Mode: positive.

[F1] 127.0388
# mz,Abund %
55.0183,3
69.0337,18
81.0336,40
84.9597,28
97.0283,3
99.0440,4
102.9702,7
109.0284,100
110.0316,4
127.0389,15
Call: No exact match. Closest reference: a known compound, Cc1cc(O)c(C)o1 ([M+H]+ 113.0597), shifted by +13.9793 (+O -H2). (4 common, 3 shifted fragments) So [M+H]+ of C6H6O3. The link is tentative. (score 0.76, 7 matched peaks). Eluted at 0.0 min.
Peaks: 55.0183 = C3H3O+ (loss of C3H4O2) | 69.0337 = C4H5O+ (loss of C2H2O2) | 81.0336 = C5H5O+ (loss of CH2O2) | 99.0440 = C5H7O2+ (loss of CO) | 109.0284 = C6H5O2+ (loss of H2O) | 127.0389 = C6H7O3+ precursor

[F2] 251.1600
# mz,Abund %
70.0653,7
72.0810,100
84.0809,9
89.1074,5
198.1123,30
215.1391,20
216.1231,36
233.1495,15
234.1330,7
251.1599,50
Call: Likely formula C10H22N2O5 ([M+H]+, ion C10H23N2O5+). Likely class: Organooxygen compounds. Confidence 0.99. Eluted at 0.2 min.
Peaks: 70.0653 = C4H8N+ | 72.0810 = C4H10N+ | 84.0809 = C5H10N+ | 89.1074 = C4H13N2+ | 198.1123 = C10H16NO3+ (loss of 2 H2O + NH3) | 215.1391 = C10H19N2O3+ (loss of 2 H2O) | 216.1231 = C10H18NO4+ (loss of H2O + NH3) | 233.1495 = C10H21N2O4+ (loss of H2O) | 234.1330 = C10H20NO5+ (loss of NH3) | 251.1599 = C10H23N2O5+ precursor
Chance of each structure for C10H22N2O5 [M+H]+: 0.05 NCCCCNCC(=O)C(O)C(O)C(O)CO (in silico) | 0.04 NCCCCNC1C(O)OC(CO)C(O)C1O (in silico) | 0.04 NCCCCNCC1(O)OC(CO)C(O)C1O (in silico) | 0.03 NCCCCNC(C=O)C(O)C(O)C(O)CO (in silico) | 0.84 other

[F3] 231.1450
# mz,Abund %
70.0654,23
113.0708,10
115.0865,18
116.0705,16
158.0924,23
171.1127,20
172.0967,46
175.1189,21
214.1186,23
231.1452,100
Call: Likely formula C9H18N4O3 ([M+H]+, ion C9H19N4O3+). Likely class: Carboxylic acids and derivatives. Confidence 0.97. Eluted at 0.3 min.
Peaks: 70.0654 = C4H8N+ | 113.0708 = C5H9N2O+ | 115.0865 = C5H11N2O+ | 116.0705 = C5H10NO2+ | 158.0924 = C6H12N3O2+ (loss of C3H7NO) | 171.1127 = C8H15N2O2+ (loss of CH4N2O) | 172.0967 = C8H14NO3+ (loss of CH5N3) | 175.1189 = C6H15N4O2+ (loss of C3H4O) | 214.1186 = C9H16N3O3+ (loss of NH3) | 231.1452 = C9H19N4O3+ precursor

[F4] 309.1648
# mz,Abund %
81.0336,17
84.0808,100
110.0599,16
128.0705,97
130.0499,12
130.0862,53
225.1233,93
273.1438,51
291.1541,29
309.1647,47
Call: C12H24N2O7, [M+H]+: fructosyl-lysine or an isomer (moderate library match). O=C(CNCCCCC(N)C(=O)O)C(O)C(O)C(O)CO. Compound class: Organic acids and derivatives / Carboxylic acids and derivatives. Eluted at 0.3 min.
Peaks: 81.0336 = C5H5O+ | 84.0808 = C5H10N+ | 110.0599 = C6H8NO+ | 128.0705 = C6H10NO2+ | 130.0862 = C6H12NO2+ | 225.1233 = C11H17N2O3+ (loss of CH8O4) | 273.1438 = C12H21N2O5+ (loss of 2 H2O) | 291.1541 = C12H23N2O6+ (loss of H2O) | 309.1647 = C12H25N2O7+ precursor

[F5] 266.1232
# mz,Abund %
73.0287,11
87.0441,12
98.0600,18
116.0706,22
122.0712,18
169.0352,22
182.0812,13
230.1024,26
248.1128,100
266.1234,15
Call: Likely formula C10H19NO7 ([M+H]+, ion C10H20NO7+). Likely class: Carboxylic acids and derivatives. Confidence 0.95. Eluted at 0.3 min.
Peaks: 73.0287 = C3H5O2+ | 87.0441 = C4H7O2+ | 98.0600 = C5H8NO+ | 116.0706 = C5H10NO2+ | 169.0352 = C4H9O7+ (loss of C6H11N) | 182.0812 = C9H12NO3+ (loss of CH8O4) | 230.1024 = C10H16NO5+ (loss of 2 H2O) | 248.1128 = C10H18NO6+ (loss of H2O) | 266.1234 = C10H20NO7+ precursor
Chance of each structure for C10H19NO7 [M+H]+: 0.30 1-[(3-carboxypropyl)amino]-1-deoxy-fructofuranose, O=C(O)CCCNCC1(O)OC(CO)C(O)C1O | 0.09 O=C(O)CCCNCC1(O)OCC(O)C(O)C1O | 0.06 O=C(O)CCCNC1C(O)OC(CO)C(O)C1O | 0.04 O=C(O)CCCNCC(=O)C(O)C(O)C(O)CO | 0.03 O=C(O)CCCNCC1OC(O)(CO)C(O)C1O | 0.48 other

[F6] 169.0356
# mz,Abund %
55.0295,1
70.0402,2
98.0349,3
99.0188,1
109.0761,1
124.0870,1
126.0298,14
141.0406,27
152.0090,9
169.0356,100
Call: Uric acid, C5H4N4O3, [M+H]+, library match (level 2). SMILES O=c1[nH]c(=O)c2[nH]c(=O)[nH]c2[nH]1. Compound class: Organoheterocyclic compounds > Imidazopyrimidines. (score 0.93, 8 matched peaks). Eluted at 0.3 min.
Peaks: 98.0349 = C3H4N3O+ (loss of C2HNO2) | 99.0188 = C3H3N2O2+ (loss of C2H2N2O) | 126.0298 = C4H4N3O2+ (loss of HNCO) | 141.0406 = C4H5N4O2+ (loss of CO) | 169.0356 = C5H5N4O3+ precursor

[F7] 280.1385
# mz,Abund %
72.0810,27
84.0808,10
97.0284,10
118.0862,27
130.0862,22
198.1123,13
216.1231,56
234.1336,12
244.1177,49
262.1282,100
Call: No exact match. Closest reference: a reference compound, CC(C)(C)C(N)C(=O)OCC(=O)C(O)C(O)C(O)CO ([M+H]+ 294.1547), shifted by -14.0157 (-CH2). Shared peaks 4, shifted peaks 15. Ion C11H22NO7+, neutral C11H21NO7. Treat the relationship as a lead only. Eluted at 0.3 min.
Peaks: 72.0810 = C4H10N+ | 84.0808 = C5H10N+ | 97.0284 = C5H5O2+ | 118.0862 = C5H12NO2+ | 130.0862 = C6H12NO2+ | 198.1123 = C10H16NO3+ (loss of CH6O4) | 216.1231 = C10H18NO4+ (loss of CH2O2 + H2O) | 234.1336 = C10H20NO5+ (loss of CH2O2) | 244.1177 = C11H18NO5+ (loss of 2 H2O) | 262.1282 = C11H20NO6+ (loss of H2O)

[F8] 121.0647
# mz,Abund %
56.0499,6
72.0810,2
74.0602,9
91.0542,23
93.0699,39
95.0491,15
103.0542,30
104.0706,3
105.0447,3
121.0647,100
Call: Composition C8H9O+; not identified further. Confidence 1.00. Eluted at 0.3 min.
Peaks: 91.0542 = C7H7+ (loss of CH2O) | 93.0699 = C7H9+ (loss of CO) | 95.0491 = C6H7O+ (loss of C2H2) | 103.0542 = C8H7+ (loss of H2O) | 121.0647 = C8H9O+ precursor

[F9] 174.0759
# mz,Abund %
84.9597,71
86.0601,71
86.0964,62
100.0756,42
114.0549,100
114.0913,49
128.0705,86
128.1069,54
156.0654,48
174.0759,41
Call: Likely formula C7H11NO4 ([M+H]+, ion C7H12NO4+). Confidence 0.91. Eluted at 0.4 min.
Peaks: 86.0601 = C4H8NO+ (loss of C3H4O3) | 86.0964 = C5H12N+ (loss of C2O4) | 100.0756 = C5H10NO+ (loss of C2H2O3) | 114.0549 = C5H8NO2+ (loss of C2H4O2) | 128.0705 = C6H10NO2+ (loss of CH2O2) | 156.0654 = C7H10NO3+ (loss of H2O) | 174.0759 = C7H12NO4+ precursor
Chance of each structure for C7H11NO4 [M+H]+: 0.19 CC(=O)C(=O)NCCCC(=O)O (in silico) | 0.81 other

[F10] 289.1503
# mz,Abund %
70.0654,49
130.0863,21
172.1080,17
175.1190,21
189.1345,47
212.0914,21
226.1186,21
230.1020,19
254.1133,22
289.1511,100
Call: Likely formula C11H20N4O5 ([M+H]+, ion C11H21N4O5+). Likely class: Carboxylic acids and derivatives. Confidence 0.82. Eluted at 0.4 min.
Peaks: 70.0654 = C4H8N+ | 130.0863 = C6H12NO2+ | 172.1080 = C7H14N3O2+ | 175.1190 = C6H15N4O2+ | 189.1345 = C7H17N4O2+ | 212.0914 = C10H14NO4+ (loss of CH7N3O) | 226.1186 = C10H16N3O3+ (loss of CH5NO2) | 230.1020 = C10H16NO5+ (loss of CH5N3) | 254.1133 = C11H16N3O4+ (loss of H2O + NH3) | 289.1511 = C11H21N4O5+ precursor

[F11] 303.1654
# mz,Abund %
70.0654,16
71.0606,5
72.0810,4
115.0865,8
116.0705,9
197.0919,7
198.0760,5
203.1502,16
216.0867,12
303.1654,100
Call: Likely formula C12H22N4O5 ([M+H]+, ion C12H23N4O5+). Likely class: Carboxylic acids and derivatives. Confidence 0.98. Eluted at 0.4 min.
Peaks: 70.0654 = C4H8N+ | 71.0606 = C3H7N2+ | 72.0810 = C4H10N+ | 115.0865 = C5H11N2O+ | 116.0705 = C5H10NO2+ | 197.0919 = C9H13N2O3+ | 198.0760 = C9H12NO4+ | 203.1502 = C8H19N4O2+ | 216.0867 = C9H14NO5+ (loss of C3H9N3) | 303.1654 = C12H23N4O5+ precursor
Chance of each structure for C12H22N4O5 [M+H]+: 0.24 CN(C)C(=N)NCCCC(NC(=O)CCC(=O)O)C(=O)O (in silico) | 0.76 other

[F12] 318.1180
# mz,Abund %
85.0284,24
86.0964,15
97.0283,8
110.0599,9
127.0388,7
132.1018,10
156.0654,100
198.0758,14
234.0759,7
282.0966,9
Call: Composition C13H20NO8+; not identified further. Confidence 0.99. Eluted at 0.4 min.
Peaks: 85.0284 = C4H5O2+ | 86.0964 = C5H12N+ | 97.0283 = C5H5O2+ | 110.0599 = C6H8NO+ | 127.0388 = C6H7O3+ | 132.1018 = C6H14NO2+ | 156.0654 = C7H10NO3+ | 198.0758 = C9H12NO4+ | 234.0759 = C12H12NO4+ (loss of CH8O4) | 282.0966 = C13H16NO6+ (loss of 2 H2O)

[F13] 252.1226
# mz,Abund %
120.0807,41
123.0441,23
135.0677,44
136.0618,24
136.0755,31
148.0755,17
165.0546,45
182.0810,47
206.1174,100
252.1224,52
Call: Likely formula C13H17NO4 ([M+H]+, ion C13H18NO4+). Likely class: Carboxylic acids and derivatives. Confidence 0.95. Eluted at 0.4 min.
Peaks: 120.0807 = C8H10N+ | 123.0441 = C7H7O2+ | 135.0677 = C8H9NO+• | 136.0755 = C8H10NO+ | 148.0755 = C9H10NO+ | 165.0546 = C9H9O3+ (loss of C4H9NO) | 182.0810 = C9H12NO3+ (loss of C4H6O) | 206.1174 = C12H16NO2+ (loss of CH2O2) | 252.1224 = C13H18NO4+ precursor
Chance of each structure for C13H17NO4 [M+H]+: 0.16 N-(3-Oxobutyl)-tyrosine, CC(=O)CCNC(Cc1ccc(O)cc1)C(=O)O | 0.11 CC(C)C(=O)NC(Cc1ccc(O)cc1)C(=O)O | 0.10 Tyr-C4:0, CCCC(=O)NC(Cc1ccc(O)cc1)C(=O)O | 0.05 3-(4-hydroxyphenyl)-2-(4-oxobutylamino)propanoic acid, O=CCCCNC(Cc1ccc(O)cc1)C(=O)O | 0.58 other

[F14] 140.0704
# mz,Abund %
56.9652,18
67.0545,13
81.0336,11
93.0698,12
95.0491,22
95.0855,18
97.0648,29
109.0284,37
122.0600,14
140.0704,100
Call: Composition C7H10NO2+; not identified further. May be an in-source fragment. Confidence 0.99. Eluted at 0.5 min.
Peaks: 67.0545 = C5H7+ (loss of C2H3NO2) | 81.0336 = C5H5O+ (loss of C2H5NO) | 95.0491 = C6H7O+ (loss of CH3NO) | 97.0648 = C6H9O+ (loss of HNCO) | 109.0284 = C6H5O2+ (loss of CH5N) | 122.0600 = C7H8NO+ (loss of H2O) | 140.0704 = C7H10NO2+ precursor

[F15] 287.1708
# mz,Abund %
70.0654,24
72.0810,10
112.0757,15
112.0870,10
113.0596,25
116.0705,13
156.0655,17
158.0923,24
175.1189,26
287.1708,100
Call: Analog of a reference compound (CCC=CC(=O)NC(CCCNC(=N)N)C(=O)O); mass difference +30.0106, +CH2O. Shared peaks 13, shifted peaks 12. That gives C12H22N4O4 ([M+H]+). The link is tentative. Eluted at 0.5 min.
Peaks: 70.0654 = C4H8N+ | 72.0810 = C4H10N+ | 112.0757 = C6H10NO+ | 112.0870 = C5H10N3+ | 113.0596 = C6H9O2+ | 116.0705 = C5H10NO2+ | 158.0923 = C6H12N3O2+ | 175.1189 = C6H15N4O2+ | 287.1708 = C12H23N4O4+ precursor

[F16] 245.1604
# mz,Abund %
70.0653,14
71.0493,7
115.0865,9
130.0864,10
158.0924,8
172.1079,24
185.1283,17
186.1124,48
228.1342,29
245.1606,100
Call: Likely formula C10H20N4O3 ([M+H]+, ion C10H21N4O3+). Likely class: Carboxylic acids and derivatives. Confidence 0.78. Eluted at 0.5 min.
Peaks: 70.0653 = C4H8N+ | 71.0493 = C4H7O+ | 115.0865 = C5H11N2O+ | 130.0864 = C6H12NO2+ | 158.0924 = C6H12N3O2+ (loss of C4H9NO) | 172.1079 = C7H14N3O2+ (loss of C3H7NO) | 185.1283 = C9H17N2O2+ (loss of CH4N2O) | 186.1124 = C9H16NO3+ (loss of CH5N3) | 228.1342 = C10H18N3O3+ (loss of NH3) | 245.1606 = C10H21N4O3+ precursor
Chance of each structure for C10H20N4O3 [M+H]+: 0.05 CCC(=O)NC(CCCN=C(N)N)C(=O)OC | 0.05 C4:0 N-Acyl Arginine, CCCC(=O)NC(CCCNC(=N)N)C(=O)O (in silico) | 0.90 other

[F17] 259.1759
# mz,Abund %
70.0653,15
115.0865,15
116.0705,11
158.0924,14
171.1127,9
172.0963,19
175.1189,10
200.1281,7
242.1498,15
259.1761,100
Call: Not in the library, but it fragments like a known compound (CCC(=O)NC(CCCN=C(N)N)C(=O)O) offset by +28.0313 = +C2H4. 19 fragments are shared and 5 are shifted. Ion C11H23N4O3+, neutral C11H22N4O3. Treat the relationship as a lead only. Eluted at 0.5 min.
Peaks: 70.0653 = C4H8N+ | 115.0865 = C5H11N2O+ | 116.0705 = C5H10NO2+ | 158.0924 = C6H12N3O2+ | 171.1127 = C8H15N2O2+ (loss of C3H8N2O) | 172.0963 = C8H14NO3+ (loss of C3H9N3) | 175.1189 = C6H15N4O2+ (loss of C5H8O) | 200.1281 = C10H18NO3+ (loss of CH5N3) | 242.1498 = C11H20N3O3+ (loss of NH3) | 259.1761 = C11H23N4O3+ precursor

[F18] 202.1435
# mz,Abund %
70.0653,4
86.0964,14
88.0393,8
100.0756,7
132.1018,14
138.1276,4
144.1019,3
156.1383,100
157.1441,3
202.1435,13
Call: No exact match. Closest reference: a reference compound, CC(C)CC(NCC(O)C(O)CO)C(=O)O ([M+H]+ 236.1492), shifted by -34.0055 (-H2O2). 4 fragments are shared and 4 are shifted. That gives C10H19NO3 ([M+H]+). Suggests H2O2 fewer. The formula is firmer than the structure. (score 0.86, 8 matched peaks). Eluted at 0.6 min.
Peaks: 70.0653 = C4H8N+ | 86.0964 = C5H12N+ | 88.0393 = C3H6NO2+ | 132.1018 = C6H14NO2+ (loss of C4H6O) | 138.1276 = C9H16N+ (loss of CH2O2 + H2O) | 144.1019 = C7H14NO2+ (loss of C3H6O) | 156.1383 = C9H18NO+ (loss of CH2O2) | 202.1435 = C10H20NO3+ precursor

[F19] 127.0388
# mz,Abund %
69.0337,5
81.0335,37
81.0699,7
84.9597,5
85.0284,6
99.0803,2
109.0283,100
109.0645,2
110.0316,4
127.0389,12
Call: Level 3: related to the [M+H-H2O]+ ion of 3,4-dihydroxyphenylglycol, OCC(O)c1ccc(O)c(O)c1, with -C2H2 (-26.0157 Da). 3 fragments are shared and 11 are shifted. That gives C6H7O3+. The scaffold is a hypothesis. Eluted at 0.6 min.
Peaks: 69.0337 = C4H5O+ (loss of C2H2O2) | 81.0335 = C5H5O+ (loss of CH2O2) | 85.0284 = C4H5O2+ (loss of C2H2O) | 109.0283 = C6H5O2+ (loss of H2O) | 127.0389 = C6H7O3+ precursor

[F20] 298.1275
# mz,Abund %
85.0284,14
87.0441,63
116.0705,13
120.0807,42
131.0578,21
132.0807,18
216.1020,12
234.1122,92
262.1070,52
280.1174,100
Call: Likely formula C14H19NO6 ([M+H]+, ion C14H20NO6+). Likely class: Carboxylic acids and derivatives. Confidence 0.95. Eluted at 0.6 min.
Peaks: 85.0284 = C4H5O2+ | 87.0441 = C4H7O2+ | 116.0705 = C5H10NO2+ | 120.0807 = C8H10N+ | 132.0807 = C9H10N+ | 216.1020 = C13H14NO2+ (loss of CH6O4) | 234.1122 = C13H16NO3+ (loss of CH2O2 + H2O) | 262.1070 = C14H16NO4+ (loss of 2 H2O) | 280.1174 = C14H18NO5+ (loss of H2O)
Chance of each structure for C14H19NO6 [M+H]+: 0.24 O=C(O)C(Cc1ccccc1)NCC1(O)OCC(O)C1O | 0.19 O=C(O)C(Cc1ccccc1)NCC(=O)C(O)C(O)CO | 0.57 other

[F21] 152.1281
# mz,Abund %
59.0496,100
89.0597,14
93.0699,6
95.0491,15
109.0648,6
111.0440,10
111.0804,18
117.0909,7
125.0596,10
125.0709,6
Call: Likely formula C6H14O3 ([M+NH4]+, ion C6H18NO3+). Likely class: Organooxygen compounds. Confidence 0.98. Eluted at 0.7 min.
Peaks: 59.0496 = C3H7O+ (loss of C3H11NO2) | 89.0597 = C4H9O2+ (loss of C2H9NO) | 117.0909 = C6H13O2+ (loss of H2O + NH3)

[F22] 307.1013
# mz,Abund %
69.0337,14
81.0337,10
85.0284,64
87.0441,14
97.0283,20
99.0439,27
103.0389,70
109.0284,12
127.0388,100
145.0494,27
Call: Composition C12H19O9+; not identified further. Confidence 1.00. Eluted at 0.7 min.
Peaks: 69.0337 = C4H5O+ | 81.0337 = C5H5O+ | 85.0284 = C4H5O2+ | 87.0441 = C4H7O2+ | 97.0283 = C5H5O2+ | 99.0439 = C5H7O2+ | 103.0389 = C4H7O3+ | 109.0284 = C6H5O2+ | 127.0388 = C6H7O3+ | 145.0494 = C6H9O4+
Chance of each structure: 0.30 CC(O)(CC(=O)O)CC(=O)OCC1OC(O)C(O)C(O)C1O as [M+H-H2O]+ | 0.04 OCC1=CC(O)C(O)C(OC2C(CO)OC(O)C(O)C2O)O1 as [M+H-H2O]+ | 0.04 CC(=O)OCC1OC(OC2COC(=O)C2)C(O)C(O)C1O as [M+H]+ (in silico) | 0.62 other

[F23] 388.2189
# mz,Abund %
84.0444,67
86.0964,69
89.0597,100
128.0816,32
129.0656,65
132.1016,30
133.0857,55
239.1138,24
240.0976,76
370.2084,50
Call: Likely formula C16H29N5O6 ([M+H]+, ion C16H30N5O6+). Confidence 0.96. Eluted at 0.7 min.
Peaks: 84.0444 = C4H6NO+ | 86.0964 = C5H12N+ | 89.0597 = C4H9O2+ | 128.0816 = C5H10N3O+ | 129.0656 = C5H9N2O2+ | 132.1016 = C6H14NO2+ | 133.0857 = C6H13O3+ | 239.1138 = C10H15N4O3+ | 240.0976 = C10H14N3O4+ | 370.2084 = C16H28N5O5+ (loss of H2O)

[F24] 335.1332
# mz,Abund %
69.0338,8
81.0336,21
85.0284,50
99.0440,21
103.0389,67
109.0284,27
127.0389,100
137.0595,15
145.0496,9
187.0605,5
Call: Composition C14H23O9+; not identified further. Confidence 0.99. Eluted at 0.7 min.
Peaks: 69.0338 = C4H5O+ | 81.0336 = C5H5O+ | 85.0284 = C4H5O2+ | 99.0440 = C5H7O2+ | 103.0389 = C4H7O3+ | 109.0284 = C6H5O2+ | 127.0389 = C6H7O3+ | 137.0595 = C8H9O2+ | 145.0496 = C6H9O4+ | 187.0605 = C8H11O5+

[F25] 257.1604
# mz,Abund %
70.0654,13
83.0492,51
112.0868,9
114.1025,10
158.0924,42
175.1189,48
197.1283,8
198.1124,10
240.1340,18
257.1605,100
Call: Composition C11H21N4O3+; not identified further. Likely class: Carboxylic acids and derivatives. Confidence 0.96. Eluted at 0.8 min.
Peaks: 70.0654 = C4H8N+ | 83.0492 = C5H7O+ | 112.0868 = C5H10N3+ | 114.1025 = C5H12N3+ | 158.0924 = C6H12N3O2+ (loss of C5H9NO) | 175.1189 = C6H15N4O2+ (loss of C5H6O) | 197.1283 = C10H17N2O2+ (loss of CH4N2O) | 198.1124 = C10H16NO3+ (loss of CH5N3) | 240.1340 = C11H18N3O3+ (loss of NH3) | 257.1605 = C11H21N4O3+ precursor

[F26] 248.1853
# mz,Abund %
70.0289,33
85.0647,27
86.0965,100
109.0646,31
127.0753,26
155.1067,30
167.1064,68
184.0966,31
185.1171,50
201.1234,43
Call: Composition C12H26NO4+; not identified further. Confidence 0.90. Eluted at 0.8 min.
Peaks: 85.0647 = C5H9O+ | 109.0646 = C7H9O+ | 127.0753 = C7H11O2+ | 155.1067 = C9H15O2+ (loss of C3H11NO2) | 167.1064 = C10H15O2+ (loss of C2H11NO2) | 185.1171 = C10H17O3+ (loss of C2H9NO)

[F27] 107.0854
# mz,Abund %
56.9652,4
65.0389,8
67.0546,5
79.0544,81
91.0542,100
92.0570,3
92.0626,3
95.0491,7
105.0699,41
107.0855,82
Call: Composition C8H11+; not identified further. Confidence 1.00. Eluted at 0.9 min.
Peaks: 65.0389 = C5H5+ (loss of C3H6) | 67.0546 = C5H7+ (loss of C3H4) | 79.0544 = C6H7+ (loss of C2H4) | 91.0542 = C7H7+ (loss of CH4) | 107.0855 = C8H11+ precursor

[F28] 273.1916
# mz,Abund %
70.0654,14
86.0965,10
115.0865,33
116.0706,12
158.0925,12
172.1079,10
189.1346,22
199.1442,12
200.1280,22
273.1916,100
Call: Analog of Arg-C5:0 (CCCCC(=O)NC(CCCNC(=N)N)C(=O)O); mass difference +14.0157, +CH2. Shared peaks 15, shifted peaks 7. Formula C12H24N4O3, [M+H]+. Treat the relationship as a lead only. Eluted at 1.0 min.
Peaks: 70.0654 = C4H8N+ | 86.0965 = C5H12N+ | 115.0865 = C5H11N2O+ | 116.0706 = C5H10NO2+ | 158.0925 = C6H12N3O2+ | 172.1079 = C7H14N3O2+ | 189.1346 = C7H17N4O2+ (loss of C5H8O) | 199.1442 = C10H19N2O2+ (loss of C2H6N2O) | 200.1280 = C10H18NO3+ (loss of C2H7N3) | 273.1916 = C12H25N4O3+ precursor

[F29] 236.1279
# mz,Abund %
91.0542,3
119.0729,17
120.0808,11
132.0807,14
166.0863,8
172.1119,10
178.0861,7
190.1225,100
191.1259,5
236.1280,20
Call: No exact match. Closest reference: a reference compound, O=C(O)C(Cc1ccccc1)NCC(O)C(O)CO ([M+H]+ 270.1336), shifted by -34.0055 (-H2O2). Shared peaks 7, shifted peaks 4. Formula C13H17NO3, [M+H]+. Probably H2O2 fewer; the site is not known. The scaffold is a hypothesis. Eluted at 1.0 min.
Peaks: 120.0808 = C8H10N+ | 132.0807 = C9H10N+ | 166.0863 = C9H12NO2+ (loss of C4H6O) | 172.1119 = C12H14N+ (loss of CH2O2 + H2O) | 178.0861 = C10H12NO2+ (loss of C3H6O) | 190.1225 = C12H16NO+ (loss of CH2O2) | 236.1280 = C13H18NO3+ precursor

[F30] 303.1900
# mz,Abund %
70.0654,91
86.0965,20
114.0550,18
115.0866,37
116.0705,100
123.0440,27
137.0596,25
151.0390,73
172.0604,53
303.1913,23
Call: Likely formula C14H26N2O5 ([M+H]+, ion C14H27N2O5+). Likely class: Carboxylic acids and derivatives. Confidence 0.93. Eluted at 1.0 min.
Peaks: 70.0654 = C4H8N+ | 86.0965 = C5H12N+ | 114.0550 = C5H8NO2+ | 115.0866 = C5H11N2O+ | 116.0705 = C5H10NO2+ | 123.0440 = C7H7O2+ | 137.0596 = C8H9O2+ | 151.0390 = C8H7O3+ | 172.0604 = C7H10NO4+ | 303.1913 = C14H27N2O5+ precursor
Chance of each structure for C14H26N2O5 [M+H]+: 0.29 9-[[(1S)-4-amino-1-carboxybutyl]amino]-9-oxononanoic acid, NCCCC(NC(=O)CCCCCCCC(=O)O)C(=O)O | 0.71 other

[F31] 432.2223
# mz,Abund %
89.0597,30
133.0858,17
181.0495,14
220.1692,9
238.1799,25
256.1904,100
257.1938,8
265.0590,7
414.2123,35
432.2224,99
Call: Composition C20H34NO9+; not identified further. Likely class: Organooxygen compounds. Confidence 0.93. Eluted at 1.0 min.
Peaks: 89.0597 = C4H9O2+ | 133.0858 = C6H13O3+ | 181.0495 = C9H9O4+ | 220.1692 = C14H22NO+ | 238.1799 = C14H24NO2+ | 256.1904 = C14H26NO3+ | 414.2123 = C20H32NO8+ (loss of H2O) | 432.2224 = C20H34NO9+ precursor

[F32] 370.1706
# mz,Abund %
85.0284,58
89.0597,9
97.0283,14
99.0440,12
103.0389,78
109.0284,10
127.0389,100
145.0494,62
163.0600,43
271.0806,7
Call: Likely formula C14H24O10 ([M+NH4]+, ion C14H28NO10+). Likely class: Saccharolipids. Confidence 1.00. Eluted at 1.0 min.
Peaks: 85.0284 = C4H5O2+ | 89.0597 = C4H9O2+ | 97.0283 = C5H5O2+ | 99.0440 = C5H7O2+ | 103.0389 = C4H7O3+ | 109.0284 = C6H5O2+ | 127.0389 = C6H7O3+ | 145.0494 = C6H9O4+ | 163.0600 = C6H11O5+ | 271.0806 = C12H15O7+ (loss of C2H13NO3)
Chance of each structure for C14H24O10 [M+NH4]+: 0.23 CCOC1OC(COC(=O)CC(C)(O)CC(=O)O)C(O)C(O)C1O | 0.07 CCOC1OC(CO)C(OC(=O)CC(C)(O)CC(=O)O)C(O)C1O | 0.70 other

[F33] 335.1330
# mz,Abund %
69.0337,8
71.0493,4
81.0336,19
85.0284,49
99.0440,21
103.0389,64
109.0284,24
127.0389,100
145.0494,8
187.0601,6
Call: Composition C14H23O9+; not identified further. Confidence 0.99. Eluted at 1.1 min.
Peaks: 69.0337 = C4H5O+ | 71.0493 = C4H7O+ | 81.0336 = C5H5O+ | 85.0284 = C4H5O2+ | 99.0440 = C5H7O2+ | 103.0389 = C4H7O3+ | 109.0284 = C6H5O2+ | 127.0389 = C6H7O3+ | 145.0494 = C6H9O4+ | 187.0601 = C8H11O5+

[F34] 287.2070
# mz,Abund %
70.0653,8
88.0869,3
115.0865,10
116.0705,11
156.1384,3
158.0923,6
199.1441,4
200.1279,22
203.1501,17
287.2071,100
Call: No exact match. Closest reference: Arg-C5:0, CCCCC(=O)NC(CCCNC(=N)N)C(=O)O ([M+H]+ 259.1765), shifted by +28.0313 (+C2H4). 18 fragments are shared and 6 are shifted. Formula C13H26N4O3, [M+H]+. The link is tentative. Eluted at 1.3 min.
Peaks: 70.0653 = C4H8N+ | 88.0869 = C3H10N3+ | 115.0865 = C5H11N2O+ | 116.0705 = C5H10NO2+ | 156.1384 = C9H18NO+ | 158.0923 = C6H12N3O2+ | 199.1441 = C10H19N2O2+ (loss of C3H8N2O) | 200.1279 = C10H18NO3+ (loss of C3H9N3) | 203.1501 = C8H19N4O2+ (loss of C5H8O) | 287.2071 = C13H27N4O3+ precursor

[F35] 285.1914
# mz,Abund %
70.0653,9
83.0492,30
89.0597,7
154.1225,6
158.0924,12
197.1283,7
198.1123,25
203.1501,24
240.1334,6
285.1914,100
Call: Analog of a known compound (CCC=CC(=O)NC(CCCNC(=N)N)C(=O)O); mass difference +28.0313, +C2H4. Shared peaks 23, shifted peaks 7. Likely C13H24N4O3, observed as [M+H]+. The scaffold is a hypothesis. Eluted at 1.4 min.
Peaks: 70.0653 = C4H8N+ | 83.0492 = C5H7O+ | 154.1225 = C9H16NO+ | 158.0924 = C6H12N3O2+ | 197.1283 = C10H17N2O2+ (loss of C3H8N2O) | 198.1123 = C10H16NO3+ (loss of C3H9N3) | 203.1501 = C8H19N4O2+ (loss of C5H6O) | 240.1334 = C11H18N3O3+ (loss of C2H7N) | 285.1914 = C13H25N4O3+ precursor

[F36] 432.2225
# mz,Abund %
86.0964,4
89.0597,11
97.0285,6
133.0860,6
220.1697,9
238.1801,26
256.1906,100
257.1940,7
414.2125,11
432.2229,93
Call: Composition C20H34NO9+; not identified further. Likely class: Organooxygen compounds. Confidence 0.93. Eluted at 1.4 min.
Peaks: 89.0597 = C4H9O2+ | 97.0285 = C5H5O2+ | 133.0860 = C6H13O3+ | 220.1697 = C14H22NO+ | 238.1801 = C14H24NO2+ | 256.1906 = C14H26NO3+ | 414.2125 = C20H32NO8+ (loss of H2O) | 432.2229 = C20H34NO9+ precursor

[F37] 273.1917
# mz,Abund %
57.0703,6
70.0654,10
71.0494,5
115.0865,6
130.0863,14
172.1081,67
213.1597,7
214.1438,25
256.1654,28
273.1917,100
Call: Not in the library, but it fragments like Arg-C5:0 (CCCCC(=O)NC(CCCNC(=N)N)C(=O)O) offset by +14.0157 = +CH2. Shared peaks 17, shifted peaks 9. Formula C12H24N4O3, [M+H]+. The scaffold is a hypothesis. Eluted at 1.4 min.
Peaks: 57.0703 = C4H9+ | 70.0654 = C4H8N+ | 71.0494 = C4H7O+ | 115.0865 = C5H11N2O+ | 130.0863 = C6H12NO2+ | 172.1081 = C7H14N3O2+ | 213.1597 = C11H21N2O2+ (loss of CH4N2O) | 214.1438 = C11H20NO3+ (loss of CH5N3) | 256.1654 = C12H22N3O3+ (loss of NH3) | 273.1917 = C12H25N4O3+ precursor

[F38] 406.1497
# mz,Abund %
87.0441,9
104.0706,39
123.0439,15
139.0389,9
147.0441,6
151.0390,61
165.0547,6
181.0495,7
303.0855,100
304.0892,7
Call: Likely formula C20H23NO8 ([M+H]+, ion C20H24NO8+). Likely class: Flavonoids. Confidence 0.95. Eluted at 1.4 min.
Peaks: 87.0441 = C4H7O2+ | 104.0706 = C4H10NO2+ | 123.0439 = C7H7O2+ | 139.0389 = C7H7O3+ | 147.0441 = C9H7O2+ | 151.0390 = C8H7O3+ | 165.0547 = C9H9O3+ | 181.0495 = C9H9O4+ | 303.0855 = C16H15O6+
Chance of each structure for C20H23NO8 [M+H]+: 0.20 O=C(O)CCCNCc1c(O)cc(O)c2c1OC(c1ccc(O)c(O)c1)C(O)C2 (in silico) | 0.80 other

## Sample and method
Source given for the study: environmental samples
Mass spectrometer: Q Exactive
Preparation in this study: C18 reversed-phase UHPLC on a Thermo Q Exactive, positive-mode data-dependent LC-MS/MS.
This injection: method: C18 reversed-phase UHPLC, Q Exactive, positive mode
Study: EMP 500 Metabolomics
Tags: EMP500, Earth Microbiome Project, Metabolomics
